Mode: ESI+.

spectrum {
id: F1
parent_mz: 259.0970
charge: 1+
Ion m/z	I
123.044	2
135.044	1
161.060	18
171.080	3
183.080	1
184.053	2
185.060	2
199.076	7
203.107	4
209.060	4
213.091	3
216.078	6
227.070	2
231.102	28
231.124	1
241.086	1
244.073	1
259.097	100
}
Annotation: Neutral formula C15H14O4 ([M+H]+); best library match Yangonin, SMILES COc1ccc(C=Cc2cc(OC)cc(=O)o2)cc1. No standard was run, so an isomer is possible. Observed at 1216 s.
Annotated peaks: 259.097 precursor; 241.086 C15H13O3+; 231.102 C14H15O3+; 227.070 C14H11O3+; 216.078 C13H12O3+•; 213.091 C14H13O2+; 209.060 C14H9O2+; 203.107 C13H15O2+; 199.076 C13H11O2+; 185.060 C12H9O2+; 183.080 C13H11O+; 171.080 C12H11O+; 161.060 C10H9O2+; 135.044 C8H7O2+; 123.044 C7H7O2+

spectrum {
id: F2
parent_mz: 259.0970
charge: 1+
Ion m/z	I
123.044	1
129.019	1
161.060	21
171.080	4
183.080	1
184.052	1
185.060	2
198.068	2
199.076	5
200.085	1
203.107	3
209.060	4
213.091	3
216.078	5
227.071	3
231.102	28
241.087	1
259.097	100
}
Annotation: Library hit: Yangonin; C15H14O4; [M+H]+; o1c(C=Cc2ccc(OC)cc2)cc(OC)cc1=O. Observed at 1210 s.
Annotated peaks: 259.097 precursor; 241.087 C15H13O3+; 231.102 C14H15O3+; 227.071 C14H11O3+; 216.078 C13H12O3+•; 213.091 C14H13O2+; 209.060 C14H9O2+; 203.107 C13H15O2+; 199.076 C13H11O2+; 185.060 C12H9O2+; 183.080 C13H11O+; 171.080 C12H11O+; 161.060 C10H9O2+; 123.044 C7H7O2+

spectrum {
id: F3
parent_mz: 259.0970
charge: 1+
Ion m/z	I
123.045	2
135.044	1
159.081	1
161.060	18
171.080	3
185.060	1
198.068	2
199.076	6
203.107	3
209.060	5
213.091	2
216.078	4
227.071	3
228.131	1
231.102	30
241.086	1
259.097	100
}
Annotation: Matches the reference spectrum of Yangonin. Formula C15H14O4, ion [M+H]+, structure COc1ccc(C=Cc2cc(OC)cc(=O)o2)cc1. No standard was run, so an isomer is possible. Observed at 1204 s.
Annotated peaks: 259.097 precursor; 241.086 C15H13O3+; 231.102 C14H15O3+; 227.071 C14H11O3+; 216.078 C13H12O3+•; 213.091 C14H13O2+; 209.060 C14H9O2+; 203.107 C13H15O2+; 199.076 C13H11O2+; 185.060 C12H9O2+; 171.080 C12H11O+; 161.060 C10H9O2+; 159.081 C11H11O+; 135.044 C8H7O2+; 123.045 C7H7O2+

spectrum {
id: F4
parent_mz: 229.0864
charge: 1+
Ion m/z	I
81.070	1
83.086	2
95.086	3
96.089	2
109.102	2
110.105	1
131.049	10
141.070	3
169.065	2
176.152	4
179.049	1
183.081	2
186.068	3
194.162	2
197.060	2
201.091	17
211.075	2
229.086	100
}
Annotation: Formula C14H12O3, ion [M+H]+. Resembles Desmethoxyyangonin (COc1cc(C=Cc2ccccc2)oc(=O)c1) but not peak for peak; possibly an isomer. Observed at 1198 s.
Annotated peaks: 229.086 precursor; 211.075 C14H11O2+; 201.091 C13H13O2+; 197.060 C13H9O2+; 186.068 C12H10O2+•; 183.081 C13H11O+; 179.049 C13H7O+; 169.065 C12H9O+; 141.070 C11H9+; 131.049 C9H7O+

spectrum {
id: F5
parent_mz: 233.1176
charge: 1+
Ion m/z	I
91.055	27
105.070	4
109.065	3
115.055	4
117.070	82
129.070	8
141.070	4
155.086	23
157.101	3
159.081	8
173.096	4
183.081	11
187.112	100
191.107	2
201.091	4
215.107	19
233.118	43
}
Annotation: Neutral formula C14H16O3 ([M+H]+); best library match Dihydrokavain, SMILES c1(CCC2CC(OC)=CC(=O)O2)ccccc1. A positional isomer or stereoisomer could give the same spectrum. Observed at 1200 s.
Annotated peaks: 233.118 precursor; 215.107 C14H15O2+; 201.091 C13H13O2+; 191.107 C12H15O2+; 187.112 C13H15O+; 183.081 C13H11O+; 173.096 C12H13O+; 159.081 C11H11O+; 157.101 C12H13+; 155.086 C12H11+; 141.070 C11H9+; 129.070 C10H9+; 117.070 C9H9+; 115.055 C9H7+; 109.065 C7H9O+; 105.070 C8H9+ (piece *CCc1ccccc1); 91.055 C7H7+ benzyl/tropylium

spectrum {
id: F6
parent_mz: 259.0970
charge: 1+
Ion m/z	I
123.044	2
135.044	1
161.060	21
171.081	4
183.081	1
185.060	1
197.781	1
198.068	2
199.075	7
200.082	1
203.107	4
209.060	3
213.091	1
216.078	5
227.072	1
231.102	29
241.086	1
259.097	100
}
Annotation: [M+H]+ of Yangonin (C15H14O4); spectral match. COc1ccc(C=Cc2cc(OC)cc(=O)o2)cc1. Observed at 1199 s.
Annotated peaks: 259.097 precursor; 241.086 C15H13O3+; 231.102 C14H15O3+; 216.078 C13H12O3+•; 213.091 C14H13O2+; 209.060 C14H9O2+; 203.107 C13H15O2+; 199.075 C13H11O2+; 185.060 C12H9O2+; 183.081 C13H11O+; 171.081 C12H11O+; 161.060 C10H9O2+; 135.044 C8H7O2+; 123.044 C7H7O2+

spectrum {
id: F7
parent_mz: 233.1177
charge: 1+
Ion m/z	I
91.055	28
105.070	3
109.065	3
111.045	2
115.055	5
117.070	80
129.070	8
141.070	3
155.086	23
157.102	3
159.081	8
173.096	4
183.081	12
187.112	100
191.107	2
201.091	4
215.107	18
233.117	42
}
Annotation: [M+H]+, C14H16O3, COC1=CC(=O)OC(CCc2ccccc2)C1, Dihydrokavain [level 2]. Observed at 1212 s.
Annotated peaks: 233.117 precursor; 215.107 C14H15O2+; 201.091 C13H13O2+; 191.107 C12H15O2+; 187.112 C13H15O+; 183.081 C13H11O+; 173.096 C12H13O+; 159.081 C11H11O+; 157.102 C12H13+; 155.086 C12H11+; 141.070 C11H9+; 129.070 C10H9+; 117.070 C9H9+; 115.055 C9H7+; 111.045 C6H7O2+; 109.065 C7H9O+; 105.070 C8H9+ (piece *CCc1ccccc1); 91.055 C7H7+ benzyl/tropylium

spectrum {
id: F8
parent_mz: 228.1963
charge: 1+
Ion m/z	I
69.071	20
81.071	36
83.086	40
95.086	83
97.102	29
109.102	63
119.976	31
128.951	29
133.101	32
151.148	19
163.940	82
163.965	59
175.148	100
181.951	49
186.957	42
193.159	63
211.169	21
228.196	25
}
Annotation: The ion is C13H26NO2+. Confidence 1.00. Observed at 1210 s.
Annotated peaks: 228.196 precursor; 211.169 C13H23O2+; 193.159 C13H21O+; 175.148 C13H19+; 151.148 C11H19+; 133.101 C10H13+; 109.102 C8H13+; 97.102 C7H13+; 95.086 C7H11+; 83.086 C6H11+; 81.071 C6H9+; 69.071 C5H9+

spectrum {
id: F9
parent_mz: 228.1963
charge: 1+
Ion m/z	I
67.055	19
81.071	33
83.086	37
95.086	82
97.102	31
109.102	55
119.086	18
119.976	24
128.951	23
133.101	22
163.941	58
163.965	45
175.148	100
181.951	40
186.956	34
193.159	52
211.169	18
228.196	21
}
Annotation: The ion is C13H26NO2+. Confidence 1.00. Observed at 1204 s.
Annotated peaks: 228.196 precursor; 211.169 C13H23O2+; 193.159 C13H21O+; 175.148 C13H19+; 133.101 C10H13+; 119.086 C9H11+; 109.102 C8H13+; 97.102 C7H13+; 95.086 C7H11+; 83.086 C6H11+; 81.071 C6H9+; 67.055 C5H7+

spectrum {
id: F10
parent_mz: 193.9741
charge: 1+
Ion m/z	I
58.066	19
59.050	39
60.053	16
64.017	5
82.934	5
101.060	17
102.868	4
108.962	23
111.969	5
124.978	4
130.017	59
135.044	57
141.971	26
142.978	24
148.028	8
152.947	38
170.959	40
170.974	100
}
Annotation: No confident match or formula. Observed at 1210 s.

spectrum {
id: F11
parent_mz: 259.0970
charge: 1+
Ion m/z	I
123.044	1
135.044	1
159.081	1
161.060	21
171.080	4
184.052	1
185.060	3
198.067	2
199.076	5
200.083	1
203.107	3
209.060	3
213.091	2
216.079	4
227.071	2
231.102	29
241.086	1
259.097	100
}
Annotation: Level 2: Yangonin | C15H14O4 | [M+H]+ | c1(OC)ccc(C=Cc2cc(OC)cc(=O)o2)cc1. Observed at 1222 s.
Annotated peaks: 259.097 precursor; 241.086 C15H13O3+; 231.102 C14H15O3+; 227.071 C14H11O3+; 216.079 C13H12O3+•; 213.091 C14H13O2+; 209.060 C14H9O2+; 203.107 C13H15O2+; 199.076 C13H11O2+; 185.060 C12H9O2+; 171.080 C12H11O+; 161.060 C10H9O2+; 159.081 C11H11O+; 135.044 C8H7O2+; 123.044 C7H7O2+

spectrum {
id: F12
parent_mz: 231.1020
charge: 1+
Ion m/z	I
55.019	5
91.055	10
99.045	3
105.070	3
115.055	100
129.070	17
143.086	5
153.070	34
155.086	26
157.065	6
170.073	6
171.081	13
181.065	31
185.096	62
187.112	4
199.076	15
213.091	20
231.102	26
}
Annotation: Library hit: Kawain; C14H14O3; [M+H]+; COC1=CC(=O)OC(C=Cc2ccccc2)C1. A positional isomer or stereoisomer could give the same spectrum. Co-elutes with F6, which gives this ion as a fragment: possibly formed in the source. Observed at 1201 s.
Annotated peaks: 231.102 precursor; 213.091 C14H13O2+; 199.076 C13H11O2+; 187.112 C13H15O+; 185.096 C13H13O+; 181.065 C13H9O+; 171.081 C12H11O+; 157.065 C11H9O+; 155.086 C12H11+; 153.070 C12H9+; 143.086 C11H11+; 129.070 C10H9+; 115.055 C9H7+; 99.045 C5H7O2+; 91.055 C7H7+ benzyl/tropylium; 55.019 C3H3O+

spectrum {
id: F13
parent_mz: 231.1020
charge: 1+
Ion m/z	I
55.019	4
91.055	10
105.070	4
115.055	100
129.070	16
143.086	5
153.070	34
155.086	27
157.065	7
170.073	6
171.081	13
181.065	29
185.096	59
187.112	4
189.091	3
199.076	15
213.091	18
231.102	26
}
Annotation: [M+H]+, C14H14O3, COC1=CC(=O)OC(C=Cc2ccccc2)C1, Kawain [level 2]. Observed at 1206 s.
Annotated peaks: 231.102 precursor; 213.091 C14H13O2+; 199.076 C13H11O2+; 189.091 C12H13O2+; 187.112 C13H15O+; 185.096 C13H13O+; 181.065 C13H9O+; 171.081 C12H11O+; 157.065 C11H9O+; 155.086 C12H11+; 153.070 C12H9+; 143.086 C11H11+; 129.070 C10H9+; 115.055 C9H7+; 91.055 C7H7+ benzyl/tropylium; 55.019 C3H3O+

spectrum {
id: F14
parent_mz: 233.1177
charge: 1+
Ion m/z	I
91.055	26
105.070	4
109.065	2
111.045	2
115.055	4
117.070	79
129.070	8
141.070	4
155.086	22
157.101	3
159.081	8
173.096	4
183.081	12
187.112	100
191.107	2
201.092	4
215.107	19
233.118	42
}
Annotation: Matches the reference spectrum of Dihydrokavain. Formula C14H16O3, ion [M+H]+, structure COC1=CC(=O)OC(CCc2ccccc2)C1. Regioisomers cannot be ruled out by MS2. Observed at 1217 s.
Annotated peaks: 233.118 precursor; 215.107 C14H15O2+; 201.092 C13H13O2+; 191.107 C12H15O2+; 187.112 C13H15O+; 183.081 C13H11O+; 173.096 C12H13O+; 159.081 C11H11O+; 157.101 C12H13+; 155.086 C12H11+; 141.070 C11H9+; 129.070 C10H9+; 117.070 C9H9+; 115.055 C9H7+; 111.045 C6H7O2+; 109.065 C7H9O+; 105.070 C8H9+ (piece *CCc1ccccc1); 91.055 C7H7+ benzyl/tropylium

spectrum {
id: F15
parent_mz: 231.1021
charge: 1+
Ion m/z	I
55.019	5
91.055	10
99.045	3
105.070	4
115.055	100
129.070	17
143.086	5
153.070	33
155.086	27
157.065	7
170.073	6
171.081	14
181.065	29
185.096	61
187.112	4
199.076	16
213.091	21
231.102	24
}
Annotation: C14H14O3, seen as [M+H]+. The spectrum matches Kawain, c1ccc(C=CC2CC(OC)=CC(=O)O2)cc1 (MSI level 2). Stereochemistry is not determined. May be an in-source fragment of F11. Observed at 1218 s.
Annotated peaks: 231.102 precursor; 213.091 C14H13O2+; 199.076 C13H11O2+; 187.112 C13H15O+; 185.096 C13H13O+; 181.065 C13H9O+; 171.081 C12H11O+; 157.065 C11H9O+; 155.086 C12H11+; 153.070 C12H9+; 143.086 C11H11+; 129.070 C10H9+; 115.055 C9H7+; 99.045 C5H7O2+; 91.055 C7H7+ benzyl/tropylium; 55.019 C3H3O+

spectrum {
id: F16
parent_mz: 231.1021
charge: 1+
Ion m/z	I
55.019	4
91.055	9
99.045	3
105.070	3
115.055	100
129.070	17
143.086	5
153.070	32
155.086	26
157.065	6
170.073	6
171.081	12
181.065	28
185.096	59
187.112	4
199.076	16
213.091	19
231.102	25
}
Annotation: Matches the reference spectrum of Kawain. Formula C14H14O3, ion [M+H]+, structure COC1=CC(=O)OC(C=Cc2ccccc2)C1. Regioisomers cannot be ruled out by MS2. Observed at 1212 s.
Annotated peaks: 231.102 precursor; 213.091 C14H13O2+; 199.076 C13H11O2+; 187.112 C13H15O+; 185.096 C13H13O+; 181.065 C13H9O+; 171.081 C12H11O+; 157.065 C11H9O+; 155.086 C12H11+; 153.070 C12H9+; 143.086 C11H11+; 129.070 C10H9+; 115.055 C9H7+; 99.045 C5H7O2+; 91.055 C7H7+ benzyl/tropylium; 55.019 C3H3O+

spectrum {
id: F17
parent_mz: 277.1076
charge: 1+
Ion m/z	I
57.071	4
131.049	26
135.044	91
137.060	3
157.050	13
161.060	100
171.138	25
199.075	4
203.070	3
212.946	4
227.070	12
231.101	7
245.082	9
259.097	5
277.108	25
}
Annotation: Neutral formula C15H16O5 ([M+H]+); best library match 7,8-dihydromethysticin, SMILES O(C)C1=CC(=O)OC(CCc2ccc3c(c2)OCO3)C1. Observed at 1220 s.
Annotated peaks: 277.108 precursor; 259.097 C15H15O4+; 245.082 C14H13O4+; 231.101 C14H15O3+; 227.070 C14H11O3+; 203.070 C12H11O3+; 199.075 C13H11O2+; 161.060 C10H9O2+; 137.060 C8H9O2+ (piece *Cc1ccc2c(c1)OCO2); 135.044 C8H7O2+ methylenedioxybenzyl or methoxybenzoyl; 131.049 C9H7O+

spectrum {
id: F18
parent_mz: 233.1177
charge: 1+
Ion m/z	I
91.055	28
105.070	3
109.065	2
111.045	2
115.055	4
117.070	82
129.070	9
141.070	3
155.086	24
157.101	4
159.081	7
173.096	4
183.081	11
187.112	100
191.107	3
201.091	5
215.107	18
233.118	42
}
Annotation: Dihydrokavain, C14H16O3, [M+H]+, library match (level 2). SMILES C(CC1CC(OC)=CC(=O)O1)c1ccccc1. Observed at 1223 s.
Annotated peaks: 233.118 precursor; 215.107 C14H15O2+; 201.091 C13H13O2+; 191.107 C12H15O2+; 187.112 C13H15O+; 183.081 C13H11O+; 173.096 C12H13O+; 159.081 C11H11O+; 157.101 C12H13+; 155.086 C12H11+; 141.070 C11H9+; 129.070 C10H9+; 117.070 C9H9+; 115.055 C9H7+; 111.045 C6H7O2+; 109.065 C7H9O+; 105.070 C8H9+ (piece *CCc1ccccc1); 91.055 C7H7+ benzyl/tropylium

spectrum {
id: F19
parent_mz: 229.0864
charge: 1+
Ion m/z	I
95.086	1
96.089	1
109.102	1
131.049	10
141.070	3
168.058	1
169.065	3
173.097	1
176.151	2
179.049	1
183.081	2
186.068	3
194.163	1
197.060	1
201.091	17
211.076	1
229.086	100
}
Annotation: Level 2: Desmethoxyyangonin | C14H12O3 | [M+H]+ | COc1cc(C=Cc2ccccc2)oc(=O)c1. Observed at 1210 s.
Annotated peaks: 229.086 precursor; 211.076 C14H11O2+; 201.091 C13H13O2+; 197.060 C13H9O2+; 186.068 C12H10O2+•; 183.081 C13H11O+; 179.049 C13H7O+; 173.097 C12H13O+; 169.065 C12H9O+; 141.070 C11H9+; 131.049 C9H7O+

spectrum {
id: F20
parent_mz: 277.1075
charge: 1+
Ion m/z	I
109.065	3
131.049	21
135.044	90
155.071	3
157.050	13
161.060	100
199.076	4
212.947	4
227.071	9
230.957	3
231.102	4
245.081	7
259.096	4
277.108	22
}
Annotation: [M+H]+, C15H16O5, COC1=CC(=O)OC(CCc2ccc3c(c2)OCO3)C1, 7,8-dihydromethysticin [level 2]. Observed at 1203 s.
Annotated peaks: 277.108 precursor; 259.096 C15H15O4+; 245.081 C14H13O4+; 231.102 C14H15O3+; 227.071 C14H11O3+; 199.076 C13H11O2+; 161.060 C10H9O2+; 155.071 C8H11O3+ (piece *CCC1CC(OC)=CC(=O)O1); 135.044 C8H7O2+ methylenedioxybenzyl or methoxybenzoyl; 131.049 C9H7O+; 109.065 C7H9O+

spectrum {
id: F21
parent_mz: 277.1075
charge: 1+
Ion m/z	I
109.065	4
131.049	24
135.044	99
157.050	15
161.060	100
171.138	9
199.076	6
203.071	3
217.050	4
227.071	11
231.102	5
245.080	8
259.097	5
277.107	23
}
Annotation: [M+H]+ of 7,8-dihydromethysticin (C15H16O5); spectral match. COC1=CC(=O)OC(CCc2ccc3c(c2)OCO3)C1 Stereochemistry is not determined. Observed at 1226 s.
Annotated peaks: 277.107 precursor; 259.097 C15H15O4+; 245.080 C14H13O4+; 231.102 C14H15O3+; 227.071 C14H11O3+; 217.050 C12H9O4+; 203.071 C12H11O3+; 199.076 C13H11O2+; 161.060 C10H9O2+; 135.044 C8H7O2+ methylenedioxybenzyl or methoxybenzoyl; 131.049 C9H7O+; 109.065 C7H9O+

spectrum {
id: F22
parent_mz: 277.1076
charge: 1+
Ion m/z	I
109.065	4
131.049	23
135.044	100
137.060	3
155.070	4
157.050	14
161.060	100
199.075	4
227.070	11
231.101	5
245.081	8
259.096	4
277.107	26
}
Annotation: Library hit: 7,8-dihydromethysticin; C15H16O5; [M+H]+; COC1=CC(=O)OC(CCc2ccc3c(c2)OCO3)C1. Observed at 1197 s.
Annotated peaks: 277.107 precursor; 259.096 C15H15O4+; 245.081 C14H13O4+; 231.101 C14H15O3+; 227.070 C14H11O3+; 199.075 C13H11O2+; 161.060 C10H9O2+; 155.070 C8H11O3+ (piece *CCC1CC(OC)=CC(=O)O1); 137.060 C8H9O2+ (piece *Cc1ccc2c(c1)OCO2); 135.044 C8H7O2+ methylenedioxybenzyl or methoxybenzoyl; 131.049 C9H7O+; 109.065 C7H9O+

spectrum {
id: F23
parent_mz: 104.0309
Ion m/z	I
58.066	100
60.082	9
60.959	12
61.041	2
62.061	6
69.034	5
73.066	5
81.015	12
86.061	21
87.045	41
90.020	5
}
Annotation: Unassigned. Observed at 1208 s.

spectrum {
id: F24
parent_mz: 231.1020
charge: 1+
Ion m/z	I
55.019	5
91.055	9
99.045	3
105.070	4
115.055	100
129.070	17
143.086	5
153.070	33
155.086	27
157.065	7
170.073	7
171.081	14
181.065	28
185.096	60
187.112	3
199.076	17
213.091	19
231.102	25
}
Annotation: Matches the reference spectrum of Kawain. Formula C14H14O3, ion [M+H]+, structure COC1=CC(=O)OC(C=Cc2ccccc2)C1. Stereochemistry is not determined. Observed at 1224 s.
Annotated peaks: 231.102 precursor; 213.091 C14H13O2+; 199.076 C13H11O2+; 187.112 C13H15O+; 185.096 C13H13O+; 181.065 C13H9O+; 171.081 C12H11O+; 157.065 C11H9O+; 155.086 C12H11+; 153.070 C12H9+; 143.086 C11H11+; 129.070 C10H9+; 115.055 C9H7+; 99.045 C5H7O2+; 91.055 C7H7+ benzyl/tropylium; 55.019 C3H3O+

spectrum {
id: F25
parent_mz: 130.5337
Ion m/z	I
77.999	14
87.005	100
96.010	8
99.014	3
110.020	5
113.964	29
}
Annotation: Unknown. Observed at 1203 s.

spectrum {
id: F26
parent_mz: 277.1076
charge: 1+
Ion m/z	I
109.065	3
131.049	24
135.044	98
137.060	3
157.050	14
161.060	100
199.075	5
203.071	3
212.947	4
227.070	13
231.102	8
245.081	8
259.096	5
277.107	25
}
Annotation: C15H16O5, seen as [M+H]+. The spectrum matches 7,8-dihydromethysticin, COC1=CC(=O)OC(CCc2ccc3c(c2)OCO3)C1 (MSI level 2). Observed at 1209 s.
Annotated peaks: 277.107 precursor; 259.096 C15H15O4+; 245.081 C14H13O4+; 231.102 C14H15O3+; 227.070 C14H11O3+; 203.071 C12H11O3+; 199.075 C13H11O2+; 161.060 C10H9O2+; 137.060 C8H9O2+ (piece *Cc1ccc2c(c1)OCO2); 135.044 C8H7O2+ methylenedioxybenzyl or methoxybenzoyl; 131.049 C9H7O+; 109.065 C7H9O+

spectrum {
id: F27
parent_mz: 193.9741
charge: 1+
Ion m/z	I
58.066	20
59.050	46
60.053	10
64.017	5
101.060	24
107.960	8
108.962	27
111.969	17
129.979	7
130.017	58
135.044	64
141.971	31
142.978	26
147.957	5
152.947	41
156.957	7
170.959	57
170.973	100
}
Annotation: Unknown. Observed at 1204 s.

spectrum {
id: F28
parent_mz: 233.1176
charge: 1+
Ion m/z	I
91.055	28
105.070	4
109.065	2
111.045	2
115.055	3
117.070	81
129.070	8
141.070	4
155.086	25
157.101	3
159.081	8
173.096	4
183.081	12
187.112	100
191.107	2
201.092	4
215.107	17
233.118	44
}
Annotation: [M+H]+, C14H16O3, COC1=CC(=O)OC(CCc2ccccc2)C1, Dihydrokavain [level 2]. Observed at 1206 s.
Annotated peaks: 233.118 precursor; 215.107 C14H15O2+; 201.092 C13H13O2+; 191.107 C12H15O2+; 187.112 C13H15O+; 183.081 C13H11O+; 173.096 C12H13O+; 159.081 C11H11O+; 157.101 C12H13+; 155.086 C12H11+; 141.070 C11H9+; 129.070 C10H9+; 117.070 C9H9+; 115.055 C9H7+; 111.045 C6H7O2+; 109.065 C7H9O+; 105.070 C8H9+ (piece *CCc1ccccc1); 91.055 C7H7+ benzyl/tropylium

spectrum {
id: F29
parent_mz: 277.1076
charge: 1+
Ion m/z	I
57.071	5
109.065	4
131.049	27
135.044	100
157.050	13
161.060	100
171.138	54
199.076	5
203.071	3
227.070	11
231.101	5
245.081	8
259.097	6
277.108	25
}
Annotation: [M+H]+, C15H16O5, COC1=CC(=O)OC(CCc2ccc3c(c2)OCO3)C1, 7,8-dihydromethysticin [level 2]. Observed at 1215 s.
Annotated peaks: 277.108 precursor; 259.097 C15H15O4+; 245.081 C14H13O4+; 231.101 C14H15O3+; 227.070 C14H11O3+; 203.071 C12H11O3+; 199.076 C13H11O2+; 161.060 C10H9O2+; 135.044 C8H7O2+ methylenedioxybenzyl or methoxybenzoyl; 131.049 C9H7O+; 109.065 C7H9O+

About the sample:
Source: Piper sarmentosum
Acquired on: Q Exactive
Study design: Leaf and stem tissues of five Piper species were profiled by untargeted mass spectrometry to chemotype them. Two cultivars of Piper methysticum are included. The design compares plant organs and species.
This injection: material: stem
Dataset: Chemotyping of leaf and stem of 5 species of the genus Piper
